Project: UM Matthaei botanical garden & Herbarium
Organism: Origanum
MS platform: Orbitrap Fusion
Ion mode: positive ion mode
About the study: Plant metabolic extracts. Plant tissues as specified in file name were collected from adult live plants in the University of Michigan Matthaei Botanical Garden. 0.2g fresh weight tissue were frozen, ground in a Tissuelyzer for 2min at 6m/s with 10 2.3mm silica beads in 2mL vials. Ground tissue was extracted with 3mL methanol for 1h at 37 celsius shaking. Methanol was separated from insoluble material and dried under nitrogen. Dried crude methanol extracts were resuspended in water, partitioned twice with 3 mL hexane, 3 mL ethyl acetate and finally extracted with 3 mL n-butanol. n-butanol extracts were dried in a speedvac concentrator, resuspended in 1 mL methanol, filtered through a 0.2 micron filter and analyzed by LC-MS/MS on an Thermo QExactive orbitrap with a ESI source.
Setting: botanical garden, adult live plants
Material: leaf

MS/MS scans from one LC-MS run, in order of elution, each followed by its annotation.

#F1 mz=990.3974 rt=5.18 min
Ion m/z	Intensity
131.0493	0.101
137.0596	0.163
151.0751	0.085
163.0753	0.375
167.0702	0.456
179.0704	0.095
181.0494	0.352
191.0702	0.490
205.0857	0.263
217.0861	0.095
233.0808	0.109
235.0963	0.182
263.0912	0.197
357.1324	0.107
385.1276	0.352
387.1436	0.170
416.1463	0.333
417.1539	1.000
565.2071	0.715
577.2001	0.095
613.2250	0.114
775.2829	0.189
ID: Ion C48H64NO21+, likely [M+NH4]+ of C48H60O21; structure open. Likely class: Lignan glycosides.
Peaks: 775.2829 C38H47O17+; 613.2250 C24H39NO17+•; 565.2071 C31H33O10+; 417.1539 C22H25O8+; 416.1463 C22H24O8+•; 387.1436 C21H23O7+; 385.1276 C21H21O7+; 357.1324 C20H21O6+; 263.0912 C14H15O5+; 235.0963 C13H15O4+; 233.0808 C13H13O4+; 217.0861 C13H13O3+; 205.0857 C12H13O3+; 191.0702 C11H11O3+; 181.0494 C9H9O4+; 179.0704 C10H11O3+; 167.0702 C9H11O3+; 163.0753 C10H11O2+; 151.0751 C9H11O2+; 137.0596 C8H9O2+; 131.0493 C9H7O+

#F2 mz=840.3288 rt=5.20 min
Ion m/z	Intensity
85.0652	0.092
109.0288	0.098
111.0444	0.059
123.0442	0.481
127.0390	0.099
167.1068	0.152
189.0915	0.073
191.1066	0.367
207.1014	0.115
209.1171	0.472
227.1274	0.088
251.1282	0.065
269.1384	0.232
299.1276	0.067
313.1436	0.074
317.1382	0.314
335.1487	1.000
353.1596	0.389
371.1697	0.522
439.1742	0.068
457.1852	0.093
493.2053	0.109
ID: Ion C39H54NO19+, likely [M+NH4]+ of C39H50O19; structure open.
Peaks: 493.2053 C25H33O10+; 457.1852 C25H29O8+; 439.1742 C25H27O7+; 371.1697 C18H27O8+; 353.1596 C18H25O7+; 335.1487 C18H23O6+; 317.1382 C18H21O5+; 313.1436 C19H21O4+; 299.1276 C18H19O4+; 269.1384 C14H21O5+; 251.1282 C14H19O4+; 227.1274 C12H19O4+; 209.1171 C12H17O3+; 207.1014 C12H15O3+; 191.1066 C12H15O2+; 189.0915 C12H13O2+; 167.1068 C10H15O2+; 123.0442 C7H7O2+; 111.0444 C6H7O2+; 109.0288 C6H5O2+; 85.0652 C5H9O+

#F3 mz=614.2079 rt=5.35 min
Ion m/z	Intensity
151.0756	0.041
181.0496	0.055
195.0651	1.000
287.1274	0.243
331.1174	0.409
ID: Tentative composition C27H36NO15+.
Peaks: 331.1174 C18H19O6+; 287.1274 C17H19O4+; 195.0651 C10H11O4+; 181.0496 C9H9O4+; 151.0756 C9H11O2+

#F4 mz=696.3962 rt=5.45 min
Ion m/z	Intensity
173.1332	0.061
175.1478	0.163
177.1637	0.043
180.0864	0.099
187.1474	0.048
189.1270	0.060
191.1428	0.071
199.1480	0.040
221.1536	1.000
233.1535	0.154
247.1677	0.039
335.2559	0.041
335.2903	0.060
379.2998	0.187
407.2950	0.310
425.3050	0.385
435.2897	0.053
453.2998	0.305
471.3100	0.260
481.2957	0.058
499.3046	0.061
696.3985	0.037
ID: Ion C36H58NO12+, likely [M+NH4]+ of C36H54O12; structure open.
Peaks: 696.3985 C36H58NO12+ precursor; 499.3046 C30H43O6+; 471.3100 C29H43O5+; 453.2998 C29H41O4+; 425.3050 C28H41O3+; 407.2950 C28H39O2+; 379.2998 C27H39O+; 233.1535 C15H21O2+; 221.1536 C14H21O2+; 191.1428 C13H19O+; 189.1270 C13H17O+; 187.1474 C14H19+; 180.0864 C6H14NO5+; 177.1637 C13H21+; 175.1478 C13H19+; 173.1332 C13H17+

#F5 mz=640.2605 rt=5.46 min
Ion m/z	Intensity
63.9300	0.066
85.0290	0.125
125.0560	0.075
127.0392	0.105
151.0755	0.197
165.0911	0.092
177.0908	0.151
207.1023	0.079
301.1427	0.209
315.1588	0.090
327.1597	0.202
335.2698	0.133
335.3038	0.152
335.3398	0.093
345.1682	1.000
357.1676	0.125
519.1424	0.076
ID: Ion C30H42NO14+, likely [M+NH4]+ of C30H38O14; structure open. Likely class: 2-arylbenzofuran flavonoids.
Peaks: 345.1682 C20H25O5+; 327.1597 C20H23O4+; 315.1588 C19H23O4+; 301.1427 C18H21O4+; 207.1023 C12H15O3+; 177.0908 C11H13O2+; 165.0911 C10H13O2+; 151.0755 C9H11O2+; 85.0290 C4H5O2+
